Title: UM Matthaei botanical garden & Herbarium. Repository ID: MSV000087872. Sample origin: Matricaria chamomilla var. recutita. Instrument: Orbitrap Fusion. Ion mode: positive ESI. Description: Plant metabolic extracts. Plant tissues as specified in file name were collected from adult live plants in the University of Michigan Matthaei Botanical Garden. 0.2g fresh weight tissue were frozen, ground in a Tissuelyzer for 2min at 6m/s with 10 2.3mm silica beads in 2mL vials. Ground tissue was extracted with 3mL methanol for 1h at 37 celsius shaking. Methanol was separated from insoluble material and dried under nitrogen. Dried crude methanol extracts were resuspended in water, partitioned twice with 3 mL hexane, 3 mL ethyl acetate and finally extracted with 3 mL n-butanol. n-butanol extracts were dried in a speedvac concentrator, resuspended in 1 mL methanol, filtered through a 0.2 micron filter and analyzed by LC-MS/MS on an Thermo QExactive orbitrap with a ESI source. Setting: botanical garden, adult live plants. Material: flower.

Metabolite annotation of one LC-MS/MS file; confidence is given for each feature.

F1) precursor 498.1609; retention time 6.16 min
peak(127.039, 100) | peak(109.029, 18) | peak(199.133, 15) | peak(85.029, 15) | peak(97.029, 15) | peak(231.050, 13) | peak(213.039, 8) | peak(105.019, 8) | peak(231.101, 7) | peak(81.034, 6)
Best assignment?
C22H28NO12+; most likely C22H24O12 as [M+NH4]+. No structure assigned.
Peaks: 231.101 C14H15O3+; 231.050 C9H11O7+; 213.039 C9H9O6+; 199.133 C11H19O3+; 127.039 C6H7O3+; 109.029 C6H5O2+; 105.019 C3H5O4+; 97.029 C5H5O2+; 85.029 C4H5O2+; 81.034 C5H5O+

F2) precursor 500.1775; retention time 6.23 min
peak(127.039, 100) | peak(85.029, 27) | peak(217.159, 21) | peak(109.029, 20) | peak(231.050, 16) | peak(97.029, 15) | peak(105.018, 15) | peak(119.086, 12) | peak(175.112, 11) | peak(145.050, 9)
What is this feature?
C22H30NO12+; most likely C22H26O12 as [M+NH4]+. No structure assigned.
Peaks: 231.050 C9H11O7+; 217.159 C15H21O+; 175.112 C12H15O+; 145.050 C6H9O4+; 127.039 C6H7O3+; 119.086 C9H11+; 109.029 C6H5O2+; 105.018 C3H5O4+; 97.029 C5H5O2+; 85.029 C4H5O2+

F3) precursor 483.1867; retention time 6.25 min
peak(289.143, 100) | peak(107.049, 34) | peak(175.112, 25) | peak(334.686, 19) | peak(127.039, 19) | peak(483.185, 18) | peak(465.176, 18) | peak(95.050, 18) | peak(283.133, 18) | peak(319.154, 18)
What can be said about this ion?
C23H31O11+; most likely C23H30O11 as [M+H]+. No structure assigned. Another ion of the same compound would help confirm this.
Peaks: 483.185 C23H31O11+ precursor; 465.176 C23H29O10+ (loss of H2O); 319.154 C18H23O5+ (loss of C5H8O6); 289.143 C17H21O4+ (loss of C6H10O7); 283.133 C18H19O3+; 175.112 C12H15O+; 127.039 C6H7O3+; 107.049 C7H7O+; 95.050 C6H7O+

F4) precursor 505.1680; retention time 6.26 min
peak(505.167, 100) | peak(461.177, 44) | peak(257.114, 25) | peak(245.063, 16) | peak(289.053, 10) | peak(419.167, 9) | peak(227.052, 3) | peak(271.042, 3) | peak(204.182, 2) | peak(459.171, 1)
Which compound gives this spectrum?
C23H30NaO11+; most likely C23H30O11 as [M+Na]+. No structure assigned.
Peaks: 505.167 C23H30NaO11+ precursor; 461.177 C22H30NaO9+ (loss of CO2); 419.167 C20H28NaO8+ (loss of C3H2O3); 289.053 C9H14NaO9+; 271.042 C9H12NaO8+; 257.114 C14H18NaO3+; 245.063 C8H14NaO7+; 227.052 C8H12NaO6+

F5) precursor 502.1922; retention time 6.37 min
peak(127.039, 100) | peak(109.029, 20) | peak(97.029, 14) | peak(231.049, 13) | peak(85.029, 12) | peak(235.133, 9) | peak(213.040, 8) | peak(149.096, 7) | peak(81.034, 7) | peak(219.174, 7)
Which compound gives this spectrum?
C22H32NO12+; most likely C22H28O12 as [M+NH4]+. No structure assigned.
Peaks: 235.133 C14H19O3+; 231.049 C9H11O7+; 219.174 C15H23O+; 213.040 C9H9O6+; 149.096 C10H13O+; 127.039 C6H7O3+; 109.029 C6H5O2+; 97.029 C5H5O2+; 85.029 C4H5O2+; 81.034 C5H5O+

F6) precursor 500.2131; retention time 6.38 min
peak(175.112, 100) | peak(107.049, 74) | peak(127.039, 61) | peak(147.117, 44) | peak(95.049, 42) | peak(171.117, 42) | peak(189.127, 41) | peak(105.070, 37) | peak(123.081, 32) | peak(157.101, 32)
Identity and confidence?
C23H34NO11+; most likely C23H30O11 as [M+NH4]+. No structure assigned.
Peaks: 189.127 C13H17O+; 175.112 C12H15O+; 171.117 C13H15+; 157.101 C12H13+; 147.117 C11H15+; 127.039 C6H7O3+; 123.081 C8H11O+; 107.049 C7H7O+; 105.070 C8H9+; 95.049 C6H7O+

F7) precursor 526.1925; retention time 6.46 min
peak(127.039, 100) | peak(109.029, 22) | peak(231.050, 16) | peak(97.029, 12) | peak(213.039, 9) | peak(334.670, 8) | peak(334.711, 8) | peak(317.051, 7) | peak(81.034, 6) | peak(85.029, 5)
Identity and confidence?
C24H32NO12+; most likely C24H28O12 as [M+NH4]+. No structure assigned.
Peaks: 317.051 C12H13O10+; 231.050 C9H11O7+; 213.039 C9H9O6+; 127.039 C6H7O3+; 109.029 C6H5O2+; 97.029 C5H5O2+; 85.029 C4H5O2+; 81.034 C5H5O+

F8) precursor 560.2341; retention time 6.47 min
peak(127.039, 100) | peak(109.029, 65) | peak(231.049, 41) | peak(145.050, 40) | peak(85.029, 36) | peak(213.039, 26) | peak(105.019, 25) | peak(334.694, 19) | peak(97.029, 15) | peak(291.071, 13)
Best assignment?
C25H38NO13+; most likely C25H34O13 as [M+NH4]+. No structure assigned.
Peaks: 291.071 C11H15O9+; 231.049 C9H11O7+; 213.039 C9H9O6+; 145.050 C6H9O4+; 127.039 C6H7O3+; 109.029 C6H5O2+; 105.019 C3H5O4+; 97.029 C5H5O2+; 85.029 C4H5O2+

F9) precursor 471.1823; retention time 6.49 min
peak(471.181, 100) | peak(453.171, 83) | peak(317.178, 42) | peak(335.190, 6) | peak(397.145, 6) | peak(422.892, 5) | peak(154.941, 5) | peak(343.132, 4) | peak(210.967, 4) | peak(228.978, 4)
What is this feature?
Unassigned.

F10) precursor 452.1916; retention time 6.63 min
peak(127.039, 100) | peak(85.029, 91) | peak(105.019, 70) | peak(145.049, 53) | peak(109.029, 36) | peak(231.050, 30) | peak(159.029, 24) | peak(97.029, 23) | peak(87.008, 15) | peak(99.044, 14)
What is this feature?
C22H30NO9+; most likely C22H26O9 as [M+NH4]+. No structure assigned.
Peaks: 231.050 C9H11O7+; 159.029 C6H7O5+; 145.049 C6H9O4+; 127.039 C6H7O3+; 109.029 C6H5O2+; 105.019 C3H5O4+; 99.044 C5H7O2+; 97.029 C5H5O2+; 87.008 C3H3O3+; 85.029 C4H5O2+

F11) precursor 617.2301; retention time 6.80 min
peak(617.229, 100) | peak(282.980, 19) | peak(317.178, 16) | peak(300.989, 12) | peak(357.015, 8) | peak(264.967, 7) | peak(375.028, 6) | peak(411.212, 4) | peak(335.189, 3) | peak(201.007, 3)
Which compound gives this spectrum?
No annotation.

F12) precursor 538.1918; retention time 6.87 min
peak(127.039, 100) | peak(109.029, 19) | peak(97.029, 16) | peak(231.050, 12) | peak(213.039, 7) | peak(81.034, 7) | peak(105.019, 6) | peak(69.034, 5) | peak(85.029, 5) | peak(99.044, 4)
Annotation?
C25H32NO12+; most likely C25H28O12 as [M+NH4]+. No structure assigned.
Peaks: 231.050 C9H11O7+; 213.039 C9H9O6+; 127.039 C6H7O3+; 109.029 C6H5O2+; 105.019 C3H5O4+; 97.029 C5H5O2+; 85.029 C4H5O2+; 81.034 C5H5O+; 69.034 C4H5O+
